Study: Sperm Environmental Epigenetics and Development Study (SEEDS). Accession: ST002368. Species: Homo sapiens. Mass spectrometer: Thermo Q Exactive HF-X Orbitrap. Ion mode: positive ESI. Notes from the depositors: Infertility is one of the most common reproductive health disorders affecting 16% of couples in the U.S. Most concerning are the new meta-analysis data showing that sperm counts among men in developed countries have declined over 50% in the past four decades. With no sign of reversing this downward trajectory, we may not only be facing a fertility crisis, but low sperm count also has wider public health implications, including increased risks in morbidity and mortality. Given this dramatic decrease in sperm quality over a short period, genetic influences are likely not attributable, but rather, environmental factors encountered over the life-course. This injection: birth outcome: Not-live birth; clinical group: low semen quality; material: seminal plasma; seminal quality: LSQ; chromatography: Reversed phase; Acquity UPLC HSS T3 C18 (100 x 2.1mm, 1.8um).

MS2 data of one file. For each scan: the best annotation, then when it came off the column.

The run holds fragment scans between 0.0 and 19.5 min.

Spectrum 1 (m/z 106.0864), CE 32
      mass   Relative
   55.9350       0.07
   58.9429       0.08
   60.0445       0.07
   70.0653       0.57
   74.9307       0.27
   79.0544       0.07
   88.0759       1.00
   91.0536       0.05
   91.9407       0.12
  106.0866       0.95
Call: Main product ions: 88.0759 C4H10NO+, 70.0653 C4H8N+. Composition C4H12NO2+; not identified further. Class: Organonitrogen compounds. Possibly formed in the source. It comes off at 14.1 min.

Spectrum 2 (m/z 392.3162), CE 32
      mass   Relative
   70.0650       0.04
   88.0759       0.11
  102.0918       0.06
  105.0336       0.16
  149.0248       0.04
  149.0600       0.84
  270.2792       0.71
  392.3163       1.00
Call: Peaks explained: 270.2792 C17H36NO+, 149.0600 C9H9O2+, 105.0336 C7H5O+, 102.0918 C5H12NO+, 88.0759 C4H10NO+, 70.0650 C4H8N+. Tentative composition C24H42NO3+. It comes off at 13.7 min.
Ranked candidates for C24H41NO3 [M+H]+: CCCCCCCCCCCCCN(CCO)CCOC(=O)c1ccccc1 (in silico) (0.19); other (0.81)

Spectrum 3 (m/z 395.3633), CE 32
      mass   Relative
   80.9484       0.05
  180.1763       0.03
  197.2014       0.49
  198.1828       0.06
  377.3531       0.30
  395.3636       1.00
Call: Fragment formulas: 377.3531 C24H45N2O+, 197.2014 C12H25N2+. Tentative composition C24H47N2O2+. It comes off at 14.0 min.

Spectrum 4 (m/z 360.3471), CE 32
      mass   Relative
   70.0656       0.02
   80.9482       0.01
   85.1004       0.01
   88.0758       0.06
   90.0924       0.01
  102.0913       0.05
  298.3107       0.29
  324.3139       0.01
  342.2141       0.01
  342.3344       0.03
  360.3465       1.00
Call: Assigned ions: 298.3107 C19H40NO+, 102.0913 C5H12NO+, 88.0758 C4H10NO+, 70.0656 C4H8N+. Likely formula C21H45NO3 ([M+H]+, ion C21H46NO3+). Class: Organonitrogen compounds. It comes off at 13.7 min.
Ranked candidates for C21H45NO3 [M+H]+: CCCCCCCCCCCCCCCN(CCO)CCOCCO (in silico) (0.22); other (0.78)

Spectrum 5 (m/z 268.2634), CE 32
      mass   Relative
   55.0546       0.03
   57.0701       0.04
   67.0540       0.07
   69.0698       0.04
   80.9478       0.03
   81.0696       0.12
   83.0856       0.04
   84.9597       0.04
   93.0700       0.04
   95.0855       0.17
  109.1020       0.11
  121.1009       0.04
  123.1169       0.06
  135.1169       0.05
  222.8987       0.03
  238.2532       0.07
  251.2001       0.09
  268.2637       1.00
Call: Assigned ions: 109.1020 C8H13+, 95.0855 C7H11+, 81.0696 C6H9+. Composition C17H34NO+; not identified further. It comes off at 13.5 min.

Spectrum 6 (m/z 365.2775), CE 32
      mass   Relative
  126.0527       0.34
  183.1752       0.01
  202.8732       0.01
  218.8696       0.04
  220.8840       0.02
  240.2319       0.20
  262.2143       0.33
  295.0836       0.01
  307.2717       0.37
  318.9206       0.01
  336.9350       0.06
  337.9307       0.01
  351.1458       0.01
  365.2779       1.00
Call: Main product ions: 307.2717 C17H36N2NaO+, 126.0527 C4H9NNaO2+. Lauramidopropyl betaine, CCCCCCCCCCCC(=O)NCCC[N+](C)(C)CC(=O)[O-] or a close isomer (C19H38N2O3, [M+Na]+). Class: Carboxylic acids and derivatives. It comes off at 13.5 min.
Ranked candidates for C19H38N2O3 [M+Na]+: Lauramidopropyl betaine, CCCCCCCCCCCC(=O)NCCC[N+](C)(C)CC(=O)[O-] (0.93); other (0.07)

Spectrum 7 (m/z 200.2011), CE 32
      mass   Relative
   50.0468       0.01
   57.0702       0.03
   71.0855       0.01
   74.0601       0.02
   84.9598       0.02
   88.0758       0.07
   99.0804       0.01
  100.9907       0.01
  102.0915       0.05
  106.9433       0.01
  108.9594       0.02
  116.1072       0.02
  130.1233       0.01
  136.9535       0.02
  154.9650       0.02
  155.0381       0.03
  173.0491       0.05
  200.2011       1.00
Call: Assigned ions: 102.0915 C5H12NO+, 88.0758 C4H10NO+. Likely formula C12H25NO ([M+H]+, ion C12H26NO+). It comes off at 14.2 min.
Ranked candidates for C12H25NO [M+H]+: Dodecanamide, CCCCCCCCCCCC(N)=O (0.44); other (0.56)

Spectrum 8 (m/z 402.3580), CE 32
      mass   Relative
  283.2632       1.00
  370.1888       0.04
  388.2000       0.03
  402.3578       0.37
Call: Composition C23H48NO4+; not identified further. It comes off at 14.2 min.
Ranked candidates for C23H48NO4 [M]+: 2-hexadecanoyloxyethyl-bis(2-hydroxyethyl)-methylazanium, CCCCCCCCCCCCCCCC(=O)OCC[N+](C)(CCO)CCO (0.37); other (0.63)

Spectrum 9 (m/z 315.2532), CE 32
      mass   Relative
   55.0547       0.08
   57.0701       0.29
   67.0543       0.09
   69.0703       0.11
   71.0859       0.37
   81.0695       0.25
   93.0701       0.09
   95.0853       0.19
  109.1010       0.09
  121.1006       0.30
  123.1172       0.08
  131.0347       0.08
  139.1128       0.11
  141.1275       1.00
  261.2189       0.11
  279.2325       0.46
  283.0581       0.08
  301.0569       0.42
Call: Assigned ions: 279.2325 C18H31O2+, 141.1275 C9H17O+, 121.1006 C9H13+, 81.0695 C6H9+, 71.0859 C5H11+, 57.0701 C4H9+. Likely formula C18H34O4 ([M+H]+, ion C18H35O4+). It comes off at 14.3 min.
Ranked candidates for C18H34O4 [M+H]+: 8-hydroxy-8-(3-octyloxiran-2-yl)octanoic acid, CCCCCCCCC1OC1C(O)CCCCCCC(=O)O (0.24); other (0.76)

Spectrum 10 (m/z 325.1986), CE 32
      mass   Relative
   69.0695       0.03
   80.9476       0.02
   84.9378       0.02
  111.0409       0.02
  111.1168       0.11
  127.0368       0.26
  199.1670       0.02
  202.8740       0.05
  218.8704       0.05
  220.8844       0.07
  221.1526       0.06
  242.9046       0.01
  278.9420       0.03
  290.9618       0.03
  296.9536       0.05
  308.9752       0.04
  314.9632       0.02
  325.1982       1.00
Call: Assigned ions: 127.0368 C4H8NaO3+, 111.1168 C8H15+. Likely formula C16H30O5 ([M+Na]+, ion C16H30NaO5+). It comes off at 13.8 min.
Ranked candidates for C16H30O5 [M+Na]+: CC(C)C(=O)OCC(C)(C)C(OC(=O)C(C)(C)O)C(C)C (in silico) (0.07); CC(C)C(=O)OC(C(C)C)C(C)(C)COC(=O)C(C)(C)O (in silico) (0.03); other (0.90)

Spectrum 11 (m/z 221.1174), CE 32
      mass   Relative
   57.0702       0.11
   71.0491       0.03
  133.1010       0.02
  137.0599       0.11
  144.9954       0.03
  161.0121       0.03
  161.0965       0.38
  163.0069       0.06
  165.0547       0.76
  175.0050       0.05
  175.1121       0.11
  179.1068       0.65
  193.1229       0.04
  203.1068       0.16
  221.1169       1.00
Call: Fragment formulas: 179.1068 C11H15O2+, 165.0547 C9H9O3+. Composition C13H17O3+; not identified further. It comes off at 13.6 min.

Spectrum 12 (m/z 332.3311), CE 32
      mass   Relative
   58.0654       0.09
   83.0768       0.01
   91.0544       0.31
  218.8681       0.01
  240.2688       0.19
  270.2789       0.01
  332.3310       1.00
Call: Main product ions: 240.2688 C16H34N+, 91.0544 C7H7+, 58.0654 C3H8N+. Composition C23H42N+; not identified further. It comes off at 13.7 min.

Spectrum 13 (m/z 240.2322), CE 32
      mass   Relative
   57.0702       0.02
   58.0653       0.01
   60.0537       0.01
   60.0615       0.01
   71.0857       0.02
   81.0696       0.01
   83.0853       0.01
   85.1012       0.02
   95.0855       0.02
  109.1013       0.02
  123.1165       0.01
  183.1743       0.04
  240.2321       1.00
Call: Fragment formulas: 183.1743 C12H23O+, 109.1013 C8H13+, 95.0855 C7H11+, 85.1012 C6H13+, 71.0857 C5H11+, 57.0702 C4H9+. Composition C15H30NO+; not identified further. It comes off at 13.5 min.

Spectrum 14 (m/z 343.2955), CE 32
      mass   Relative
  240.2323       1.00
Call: Composition C19H39N2O3+; not identified further. Class: Carboxylic acids and derivatives. It comes off at 13.5 min.

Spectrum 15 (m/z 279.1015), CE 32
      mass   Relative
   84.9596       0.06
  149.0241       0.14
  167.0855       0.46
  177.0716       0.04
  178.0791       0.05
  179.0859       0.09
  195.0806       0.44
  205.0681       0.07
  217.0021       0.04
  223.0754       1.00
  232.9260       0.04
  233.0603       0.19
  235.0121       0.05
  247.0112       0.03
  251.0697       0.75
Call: Peaks explained: 251.0697 C16H11O3+, 223.0754 C15H11O2+. Likely formula C18H14O3 ([M+H]+, ion C18H15O3+). It comes off at 13.5 min.
Ranked candidates for C18H14O3 [M+H]+: 2-ethoxy-3-phenylnaphthalene-1,4-dione, CCOC1=C(c2ccccc2)C(=O)c2ccccc2C1=O (0.34); 2-ethoxy-6-phenylnaphthalene-1,4-dione, CCOC1=CC(=O)c2cc(-c3ccccc3)ccc2C1=O (0.12); 2-(4-ethoxyphenyl)naphthalene-1,4-dione, CCOc1ccc(C2=CC(=O)c3ccccc3C2=O)cc1 (0.05); 2-ethoxy-5-phenylnaphthalene-1,4-dione, CCOC1=CC(=O)c2c(cccc2-c2ccccc2)C1=O (0.03); other (0.46)

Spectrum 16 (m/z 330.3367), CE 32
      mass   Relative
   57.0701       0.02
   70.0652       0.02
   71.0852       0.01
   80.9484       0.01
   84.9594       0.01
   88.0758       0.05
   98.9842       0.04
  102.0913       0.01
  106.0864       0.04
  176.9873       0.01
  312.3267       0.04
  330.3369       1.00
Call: Fragments: 312.3267 C20H42NO+, 71.0852 C5H11+, 57.0701 C4H9+. Composition C20H44NO2+; not identified further. Class: Fatty Acyls. It comes off at 14.0 min.

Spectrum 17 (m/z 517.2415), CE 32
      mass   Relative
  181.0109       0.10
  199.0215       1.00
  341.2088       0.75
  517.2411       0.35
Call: Fragments: 341.2088 C20H30NaO3+, 199.0215 C6H8NaO6+, 181.0109 C6H6NaO5+. Likely formula C26H38O9 ([M+Na]+, ion C26H38NaO9+). It comes off at 13.7 min.

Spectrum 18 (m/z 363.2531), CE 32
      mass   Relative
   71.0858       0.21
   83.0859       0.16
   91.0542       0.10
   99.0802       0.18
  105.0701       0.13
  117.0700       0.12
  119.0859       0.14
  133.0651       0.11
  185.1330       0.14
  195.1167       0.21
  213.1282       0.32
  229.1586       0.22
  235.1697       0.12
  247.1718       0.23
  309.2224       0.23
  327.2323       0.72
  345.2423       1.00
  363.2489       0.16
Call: Assigned ions: 345.2423 C22H33O3+, 327.2323 C22H31O2+, 309.2224 C22H29O+. Composition C22H35O4+; not identified further. It comes off at 13.8 min.

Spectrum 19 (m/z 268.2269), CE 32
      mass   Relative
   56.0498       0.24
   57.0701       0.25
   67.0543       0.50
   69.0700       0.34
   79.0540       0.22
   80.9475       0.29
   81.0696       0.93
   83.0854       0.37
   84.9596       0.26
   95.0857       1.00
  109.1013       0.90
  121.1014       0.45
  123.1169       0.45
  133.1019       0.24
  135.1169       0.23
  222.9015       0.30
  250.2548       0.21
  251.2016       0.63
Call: Peaks explained: 109.1013 C8H13+, 95.0857 C7H11+, 81.0696 C6H9+. Composition C16H30NO2+; not identified further. It comes off at 13.5 min.

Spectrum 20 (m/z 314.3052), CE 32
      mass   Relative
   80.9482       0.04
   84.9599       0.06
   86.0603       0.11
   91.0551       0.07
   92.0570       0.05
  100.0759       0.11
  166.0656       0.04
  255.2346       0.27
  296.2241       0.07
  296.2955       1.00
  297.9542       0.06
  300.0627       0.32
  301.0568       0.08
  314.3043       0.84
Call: Main product ions: 296.2955 C19H38NO+, 100.0759 C5H10NO+, 91.0551 C7H7+, 86.0603 C4H8NO+. Composition C19H40NO2+; not identified further. It comes off at 13.7 min.
